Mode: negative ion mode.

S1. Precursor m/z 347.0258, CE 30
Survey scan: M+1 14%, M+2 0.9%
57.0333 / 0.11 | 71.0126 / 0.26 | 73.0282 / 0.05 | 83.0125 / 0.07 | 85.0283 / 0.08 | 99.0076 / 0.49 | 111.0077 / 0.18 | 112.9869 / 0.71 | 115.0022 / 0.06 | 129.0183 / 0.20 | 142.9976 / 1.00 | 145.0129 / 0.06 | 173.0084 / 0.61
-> Composition C12H11O12-; not identified further. (p = 0.99). RT 4.4 min.
Fragment ions: m/z 173.0084 C6H5O6- loss of C6H6O6; m/z 145.0129 C5H5O5-; m/z 142.9976 C5H3O5-; m/z 129.0183 C5H5O4-; m/z 115.0022 C4H3O4-; m/z 112.9869 C4HO4-; m/z 111.0077 C5H3O3-; m/z 99.0076 C4H3O3-; m/z 85.0283 C4H5O2-; m/z 83.0125 C4H3O2-; m/z 73.0282 C3H5O2-; m/z 71.0126 C3H3O2-; m/z 57.0333 C3H5O-

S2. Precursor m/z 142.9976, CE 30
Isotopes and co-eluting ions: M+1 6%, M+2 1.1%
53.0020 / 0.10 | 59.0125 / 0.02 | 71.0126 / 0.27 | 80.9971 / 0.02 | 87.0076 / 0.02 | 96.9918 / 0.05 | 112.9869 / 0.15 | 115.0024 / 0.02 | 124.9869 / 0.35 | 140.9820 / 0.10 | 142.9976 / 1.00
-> Composition C5H3O5-; not identified further. (p = 1.00). RT 4.5 min.
Fragment ions: m/z 142.9976 C5H3O5- precursor; m/z 115.0024 C4H3O4- loss of CO; m/z 112.9869 C4HO4- loss of CH2O; m/z 96.9918 C4HO3- loss of CH2O2; m/z 87.0076 C3H3O3- loss of C2O2; m/z 80.9971 C4HO2- loss of CH2O3; m/z 71.0126 C3H3O2- loss of C2O3; m/z 59.0125 C2H3O2- loss of C3O3; m/z 53.0020 C3HO- loss of C2H2O4

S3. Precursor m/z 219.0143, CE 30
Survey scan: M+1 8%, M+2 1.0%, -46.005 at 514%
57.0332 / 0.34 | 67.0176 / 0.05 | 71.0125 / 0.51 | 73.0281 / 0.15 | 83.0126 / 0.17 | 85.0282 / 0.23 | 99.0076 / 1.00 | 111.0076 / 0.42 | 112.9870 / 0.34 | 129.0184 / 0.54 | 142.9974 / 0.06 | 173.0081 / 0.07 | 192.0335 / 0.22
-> Composition C7H7O8-; not identified further. (p = 0.99). RT 4.5 min.
Fragment ions: m/z 173.0081 C6H5O6- loss of CH2O2; m/z 142.9974 C5H3O5- loss of C2H4O3; m/z 129.0184 C5H5O4- loss of C2H2O4; m/z 112.9870 C4HO4- loss of C3H6O4; m/z 111.0076 C5H3O3- loss of C2H4O5; m/z 99.0076 C4H3O3- loss of C3H4O5; m/z 85.0282 C4H5O2- loss of C3H2O6; m/z 83.0126 C4H3O2- loss of C3H4O6; m/z 73.0281 C3H5O2- loss of C4H2O6; m/z 71.0125 C3H3O2- loss of C4H4O6; m/z 67.0176 C4H3O- loss of C3H4O7; m/z 57.0332 C3H5O- loss of C4H2O7

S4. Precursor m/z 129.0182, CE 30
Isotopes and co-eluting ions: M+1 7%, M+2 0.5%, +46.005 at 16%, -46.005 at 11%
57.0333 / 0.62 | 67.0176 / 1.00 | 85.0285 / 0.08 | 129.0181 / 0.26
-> Composition C5H5O4-; not identified further. (p = 1.00). RT 4.5 min.
Fragment ions: m/z 129.0181 C5H5O4- precursor; m/z 85.0285 C4H5O2- loss of CO2; m/z 67.0176 C4H3O- loss of CH2O3; m/z 57.0333 C3H5O- loss of C2O3

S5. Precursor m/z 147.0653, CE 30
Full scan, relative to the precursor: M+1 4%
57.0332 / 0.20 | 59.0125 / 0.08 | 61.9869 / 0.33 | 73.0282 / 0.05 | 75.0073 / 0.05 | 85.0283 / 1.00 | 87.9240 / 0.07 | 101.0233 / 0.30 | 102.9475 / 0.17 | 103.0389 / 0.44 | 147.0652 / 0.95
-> Composition C6H11O4-; not identified further. (p = 1.00). RT 4.5 min.
Fragment ions: m/z 147.0652 C6H11O4- precursor; m/z 103.0389 C4H7O3- loss of C2H4O; m/z 101.0233 C4H5O3- loss of C2H6O; m/z 85.0283 C4H5O2- loss of C2H6O2; m/z 75.0073 C2H3O3- loss of C4H8O; m/z 73.0282 C3H5O2- loss of C3H6O2; m/z 59.0125 C2H3O2- loss of C4H8O2; m/z 57.0332 C3H5O- loss of C3H6O3

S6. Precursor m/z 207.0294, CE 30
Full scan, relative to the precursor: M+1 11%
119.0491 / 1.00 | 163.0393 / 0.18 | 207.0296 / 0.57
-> Ion C10H7O5-, likely [M-H]- of C10H8O5; structure open. (p = 0.98). RT 4.5 min.
Chance of each structure for C10H8O5 [M-H]-: 4-(2-carboxyethenyl)-2-hydroxybenzoic acid, O=C(O)C=Cc1ccc(C(=O)O)c(O)c1, p=0.06; 5-[(E)-2-carboxyethenyl]-2-hydroxybenzoic acid, O=C(O)C=Cc1ccc(O)c(C(=O)O)c1, p=0.03; 2-(4-hydroxy-3-oxo-1H-2-benzofuran-1-yl)acetic acid, O=C(O)CC1OC(=O)c2c(O)cccc21, p=0.03; not listed, p=0.88
Fragment ions: m/z 207.0296 C10H7O5- precursor; m/z 163.0393 C9H7O3- loss of CO2; m/z 119.0491 C8H7O- loss of C2O4

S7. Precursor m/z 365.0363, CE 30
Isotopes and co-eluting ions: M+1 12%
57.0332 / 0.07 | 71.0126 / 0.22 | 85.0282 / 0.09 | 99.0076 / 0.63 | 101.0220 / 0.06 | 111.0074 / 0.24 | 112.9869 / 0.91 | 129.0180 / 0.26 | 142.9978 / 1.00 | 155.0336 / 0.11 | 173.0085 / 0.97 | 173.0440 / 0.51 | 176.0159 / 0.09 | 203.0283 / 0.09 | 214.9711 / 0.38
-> Composition C12H13O13-; not identified further. Another ion of the same compound would help confirm this. (p = 0.94). RT 4.4 min.
Fragment ions: m/z 173.0440 C7H9O5- loss of C5H4O8; m/z 173.0085 C6H5O6- loss of C6H8O7; m/z 155.0336 C7H7O4-; m/z 142.9978 C5H3O5-; m/z 129.0180 C5H5O4-; m/z 112.9869 C4HO4-; m/z 111.0074 C5H3O3-; m/z 99.0076 C4H3O3-; m/z 85.0282 C4H5O2-; m/z 71.0126 C3H3O2-; m/z 57.0332 C3H5O-

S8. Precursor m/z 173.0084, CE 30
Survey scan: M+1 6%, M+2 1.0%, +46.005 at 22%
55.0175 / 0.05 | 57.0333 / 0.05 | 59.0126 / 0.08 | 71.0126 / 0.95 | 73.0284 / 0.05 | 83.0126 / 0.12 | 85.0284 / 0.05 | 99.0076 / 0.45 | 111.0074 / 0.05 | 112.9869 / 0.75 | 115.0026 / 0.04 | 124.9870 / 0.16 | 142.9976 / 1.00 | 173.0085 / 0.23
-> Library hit: Dehydroascorbic acid; C6H6O6; [M-H]-; O=C1OC(C(O)CO)C(=O)C1=O. (Lactones). RT 4.5 min.
Fragment ions: m/z 173.0085 C6H5O6- precursor; m/z 142.9976 C5H3O5- loss of CH2O; m/z 115.0026 C4H3O4- loss of C2H2O2; m/z 112.9869 C4HO4- (*C1OC(=O)C(=O)C1=O); m/z 111.0074 C5H3O3- loss of CH2O3; m/z 99.0076 C4H3O3- loss of C2H2O3; m/z 85.0284 C4H5O2- loss of C2O4; m/z 83.0126 C4H3O2- loss of C2H2O4; m/z 73.0284 C3H5O2- loss of C3O4; m/z 71.0126 C3H3O2- loss of C3H2O4; m/z 59.0126 C2H3O2- acetate or sugar cross-ring ion; m/z 57.0333 C3H5O- loss of C3O5; m/z 55.0175 C3H3O- loss of C3H2O5

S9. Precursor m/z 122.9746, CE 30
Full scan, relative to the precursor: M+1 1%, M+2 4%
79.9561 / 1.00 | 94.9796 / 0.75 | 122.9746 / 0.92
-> Ion C2H3O4S-, likely [M-H]- of C2H4O4S; structure open. Class: Organic sulfonic acids and derivatives. (p = 1.00). RT 4.4 min.
Chance of each structure for C2H4O4S [M-H]-: Sulfoacetaldehyde, O=CCS(=O)(=O)O, p=0.39; oxirane-2-sulfonic acid, O=S(=O)(O)C1CO1, p=0.04; not listed, p=0.57
Fragment ions: m/z 122.9746 C2H3O4S- precursor; m/z 94.9796 CH3O3S- loss of CO

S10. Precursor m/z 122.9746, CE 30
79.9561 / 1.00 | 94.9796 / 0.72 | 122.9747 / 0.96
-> Ion C2H3O4S-, likely [M-H]- of C2H4O4S; structure open. Class: Organic sulfonic acids and derivatives. (p = 1.00). RT 4.5 min.
Chance of each structure for C2H4O4S [M-H]-: Sulfoacetaldehyde, O=CCS(=O)(=O)O, p=0.39; oxirane-2-sulfonic acid, O=S(=O)(O)C1CO1, p=0.04; not listed, p=0.57
Fragment ions: m/z 122.9747 C2H3O4S- precursor; m/z 94.9796 CH3O3S- loss of CO

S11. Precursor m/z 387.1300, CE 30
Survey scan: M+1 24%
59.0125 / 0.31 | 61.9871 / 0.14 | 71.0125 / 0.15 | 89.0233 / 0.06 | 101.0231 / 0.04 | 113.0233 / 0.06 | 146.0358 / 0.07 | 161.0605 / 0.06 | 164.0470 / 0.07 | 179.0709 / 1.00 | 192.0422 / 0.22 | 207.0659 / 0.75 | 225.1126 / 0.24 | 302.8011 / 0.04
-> Composition C17H23O10-; not identified further. (p = 0.99). RT 4.5 min.
Fragment ions: m/z 225.1126 C12H17O4- loss of C5H6O6; m/z 207.0659 C11H11O4- loss of C6H12O6; m/z 179.0709 C10H11O3-; m/z 161.0605 C10H9O2-; m/z 113.0233 C5H5O3-; m/z 101.0231 C4H5O3-; m/z 89.0233 C3H5O3-; m/z 71.0125 C3H3O2-; m/z 59.0125 C2H3O2-

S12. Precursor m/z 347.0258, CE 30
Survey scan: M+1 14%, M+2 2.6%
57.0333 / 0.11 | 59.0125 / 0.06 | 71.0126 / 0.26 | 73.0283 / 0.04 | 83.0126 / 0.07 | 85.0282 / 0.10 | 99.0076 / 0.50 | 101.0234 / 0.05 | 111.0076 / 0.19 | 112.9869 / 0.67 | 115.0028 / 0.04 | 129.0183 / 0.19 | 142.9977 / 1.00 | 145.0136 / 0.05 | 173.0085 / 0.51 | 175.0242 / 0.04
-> Composition C12H11O12-; not identified further. (p = 0.99). RT 4.5 min.
Fragment ions: m/z 175.0242 C6H7O6- loss of C6H4O6; m/z 173.0085 C6H5O6- loss of C6H6O6; m/z 145.0136 C5H5O5-; m/z 142.9977 C5H3O5-; m/z 129.0183 C5H5O4-; m/z 115.0028 C4H3O4-; m/z 112.9869 C4HO4-; m/z 111.0076 C5H3O3-; m/z 101.0234 C4H5O3-; m/z 99.0076 C4H3O3-; m/z 85.0282 C4H5O2-; m/z 83.0126 C4H3O2-; m/z 73.0283 C3H5O2-; m/z 71.0126 C3H3O2-; m/z 59.0125 C2H3O2-; m/z 57.0333 C3H5O-

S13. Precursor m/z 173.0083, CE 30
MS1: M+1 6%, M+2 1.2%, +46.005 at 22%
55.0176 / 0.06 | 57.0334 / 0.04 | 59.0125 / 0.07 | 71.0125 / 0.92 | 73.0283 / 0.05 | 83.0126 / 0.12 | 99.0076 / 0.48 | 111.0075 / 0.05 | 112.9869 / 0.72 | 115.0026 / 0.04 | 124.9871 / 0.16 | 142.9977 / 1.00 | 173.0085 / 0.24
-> [M-H]-, C6H6O6, O=C1C(=O)OC(C(O)CO)C1=O, Dehydroascorbic acid [level 2] Regioisomers cannot be ruled out by MS2. Compound class: Organoheterocyclic compounds / Lactones. Possibly an in-source product of S7. RT 4.5 min.
Fragment ions: m/z 173.0085 C6H5O6- precursor; m/z 142.9977 C5H3O5- loss of CH2O; m/z 115.0026 C4H3O4- loss of C2H2O2; m/z 112.9869 C4HO4- (*C1OC(=O)C(=O)C1=O); m/z 111.0075 C5H3O3- loss of CH2O3; m/z 99.0076 C4H3O3- loss of C2H2O3; m/z 83.0126 C4H3O2- loss of C2H2O4; m/z 73.0283 C3H5O2- loss of C3O4; m/z 71.0125 C3H3O2- loss of C3H2O4; m/z 59.0125 C2H3O2- acetate or sugar cross-ring ion; m/z 57.0334 C3H5O- loss of C3O5; m/z 55.0176 C3H3O- loss of C3H2O5

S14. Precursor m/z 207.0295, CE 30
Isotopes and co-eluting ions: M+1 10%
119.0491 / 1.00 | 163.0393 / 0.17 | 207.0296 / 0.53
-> Ion C10H7O5-, likely [M-H]- of C10H8O5; structure open. (p = 0.99). RT 4.5 min.
Chance of each structure for C10H8O5 [M-H]-: 4-(2-carboxyethenyl)-2-hydroxybenzoic acid, O=C(O)C=Cc1ccc(C(=O)O)c(O)c1, p=0.08; 5-[(E)-2-carboxyethenyl]-2-hydroxybenzoic acid, O=C(O)C=Cc1ccc(O)c(C(=O)O)c1, p=0.05; 2-(4-hydroxy-3-oxo-1H-2-benzofuran-1-yl)acetic acid, O=C(O)CC1OC(=O)c2c(O)cccc21, p=0.04; not listed, p=0.83
Fragment ions: m/z 207.0296 C10H7O5- precursor; m/z 163.0393 C9H7O3- loss of CO2; m/z 119.0491 C8H7O- loss of C2O4

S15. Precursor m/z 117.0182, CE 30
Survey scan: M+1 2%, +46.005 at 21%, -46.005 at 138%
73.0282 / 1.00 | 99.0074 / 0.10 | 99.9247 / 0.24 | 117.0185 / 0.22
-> Composition C4H5O4-; not identified further. (p = 1.00). RT 4.5 min.
Fragment ions: m/z 117.0185 C4H5O4- precursor; m/z 99.0074 C4H3O3- loss of H2O; m/z 73.0282 C3H5O2- loss of CO2

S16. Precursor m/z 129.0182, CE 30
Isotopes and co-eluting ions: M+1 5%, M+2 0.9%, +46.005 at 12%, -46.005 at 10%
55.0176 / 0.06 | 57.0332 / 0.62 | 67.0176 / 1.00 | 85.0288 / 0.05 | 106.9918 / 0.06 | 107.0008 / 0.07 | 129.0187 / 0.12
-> Composition C5H5O4-; not identified further. (p = 1.00). RT 4.4 min.
Fragment ions: m/z 129.0187 C5H5O4- precursor; m/z 85.0288 C4H5O2- loss of CO2; m/z 67.0176 C4H3O- loss of CH2O3; m/z 57.0332 C3H5O- loss of C2O3; m/z 55.0176 C3H3O- loss of C2H2O3

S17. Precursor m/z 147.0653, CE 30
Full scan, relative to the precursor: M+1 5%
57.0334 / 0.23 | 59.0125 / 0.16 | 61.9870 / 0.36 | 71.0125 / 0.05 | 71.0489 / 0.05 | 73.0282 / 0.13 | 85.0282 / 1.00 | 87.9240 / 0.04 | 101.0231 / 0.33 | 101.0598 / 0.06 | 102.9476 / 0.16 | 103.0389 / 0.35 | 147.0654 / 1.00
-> Composition C6H11O4-; not identified further. (p = 1.00). RT 4.4 min.
Fragment ions: m/z 147.0654 C6H11O4- precursor; m/z 103.0389 C4H7O3- loss of C2H4O; m/z 101.0598 C5H9O2- loss of CH2O2; m/z 101.0231 C4H5O3- loss of C2H6O; m/z 85.0282 C4H5O2- loss of C2H6O2; m/z 73.0282 C3H5O2- loss of C3H6O2; m/z 71.0489 C4H7O- loss of C2H4O3; m/z 71.0125 C3H3O2- loss of C3H8O2; m/z 59.0125 C2H3O2- loss of C4H8O2; m/z 57.0334 C3H5O- loss of C3H6O3

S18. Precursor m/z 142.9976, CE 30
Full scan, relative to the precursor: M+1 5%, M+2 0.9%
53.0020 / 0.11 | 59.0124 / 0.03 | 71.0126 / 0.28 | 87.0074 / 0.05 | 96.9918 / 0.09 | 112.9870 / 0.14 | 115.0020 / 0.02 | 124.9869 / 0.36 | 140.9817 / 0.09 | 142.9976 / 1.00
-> Composition C5H3O5-; not identified further. (p = 1.00). RT 4.4 min.
Fragment ions: m/z 142.9976 C5H3O5- precursor; m/z 115.0020 C4H3O4- loss of CO; m/z 112.9870 C4HO4- loss of CH2O; m/z 96.9918 C4HO3- loss of CH2O2; m/z 87.0074 C3H3O3- loss of C2O2; m/z 71.0126 C3H3O2- loss of C2O3; m/z 59.0124 C2H3O2- loss of C3O3; m/z 53.0020 C3HO- loss of C2H2O4

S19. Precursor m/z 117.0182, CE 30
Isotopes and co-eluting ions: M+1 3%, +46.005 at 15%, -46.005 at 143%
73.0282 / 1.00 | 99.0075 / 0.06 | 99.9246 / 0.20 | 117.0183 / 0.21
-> Composition C4H5O4-; not identified further. (p = 1.00). RT 4.4 min.
Fragment ions: m/z 117.0183 C4H5O4- precursor; m/z 99.0075 C4H3O3- loss of H2O; m/z 73.0282 C3H5O2- loss of CO2

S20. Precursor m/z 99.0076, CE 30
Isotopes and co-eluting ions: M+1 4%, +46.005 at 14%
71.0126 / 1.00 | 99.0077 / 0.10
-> Composition C4H3O3-; not identified further. (p = 1.00). RT 4.5 min.
Fragment ions: m/z 99.0077 C4H3O3- precursor; m/z 71.0126 C3H3O2- loss of CO

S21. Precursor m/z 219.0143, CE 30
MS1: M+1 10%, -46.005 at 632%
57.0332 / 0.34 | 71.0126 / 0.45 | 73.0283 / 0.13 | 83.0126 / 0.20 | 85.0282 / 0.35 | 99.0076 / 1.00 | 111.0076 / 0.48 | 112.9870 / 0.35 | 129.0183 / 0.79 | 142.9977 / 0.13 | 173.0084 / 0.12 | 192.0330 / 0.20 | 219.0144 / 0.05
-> Composition C7H7O8-; not identified further. (p = 0.99). RT 4.4 min.
Fragment ions: m/z 219.0144 C7H7O8- precursor; m/z 173.0084 C6H5O6- loss of CH2O2; m/z 142.9977 C5H3O5- loss of C2H4O3; m/z 129.0183 C5H5O4- loss of C2H2O4; m/z 112.9870 C4HO4- loss of C3H6O4; m/z 111.0076 C5H3O3- loss of C2H4O5; m/z 99.0076 C4H3O3- loss of C3H4O5; m/z 85.0282 C4H5O2- loss of C3H2O6; m/z 83.0126 C4H3O2- loss of C3H4O6; m/z 73.0283 C3H5O2- loss of C4H2O6; m/z 71.0126 C3H3O2- loss of C4H4O6; m/z 57.0332 C3H5O- loss of C4H2O7

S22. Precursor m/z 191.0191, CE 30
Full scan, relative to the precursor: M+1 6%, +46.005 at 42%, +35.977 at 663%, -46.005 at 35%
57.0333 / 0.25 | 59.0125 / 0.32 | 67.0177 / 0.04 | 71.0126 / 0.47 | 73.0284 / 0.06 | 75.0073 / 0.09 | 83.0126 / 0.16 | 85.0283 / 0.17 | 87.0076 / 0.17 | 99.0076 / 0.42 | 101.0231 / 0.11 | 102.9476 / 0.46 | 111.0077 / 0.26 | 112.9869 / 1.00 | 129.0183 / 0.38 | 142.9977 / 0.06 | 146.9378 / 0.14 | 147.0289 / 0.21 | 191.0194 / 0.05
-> Composition C6H7O7-; not identified further. (p = 1.00). RT 4.5 min.
Fragment ions: m/z 191.0194 C6H7O7- precursor; m/z 147.0289 C5H7O5- loss of CO2; m/z 142.9977 C5H3O5- loss of CH4O2; m/z 129.0183 C5H5O4- loss of CH2O3; m/z 112.9869 C4HO4- loss of C2H6O3; m/z 111.0077 C5H3O3- loss of CH4O4; m/z 101.0231 C4H5O3- loss of C2H2O4; m/z 99.0076 C4H3O3- loss of C2H4O4; m/z 87.0076 C3H3O3- loss of C3H4O4; m/z 85.0283 C4H5O2- loss of C2H2O5; m/z 83.0126 C4H3O2- loss of C2H4O5; m/z 75.0073 C2H3O3- loss of C4H4O4; m/z 73.0284 C3H5O2- loss of C3H2O5; m/z 71.0126 C3H3O2- loss of C3H4O5; m/z 67.0177 C4H3O- loss of C2H4O6; m/z 59.0125 C2H3O2- loss of C4H4O5; m/z 57.0333 C3H5O- loss of C3H2O6

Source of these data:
Organism or sample type: Arabidopsis thaliana
Acquired on: Thermo Q Exactive HF hybrid Orbitrap
Method: HILIC amide, negative mode
Material: plant tissue
Dataset: Arabidopsis Nit1 knockout metabolomics
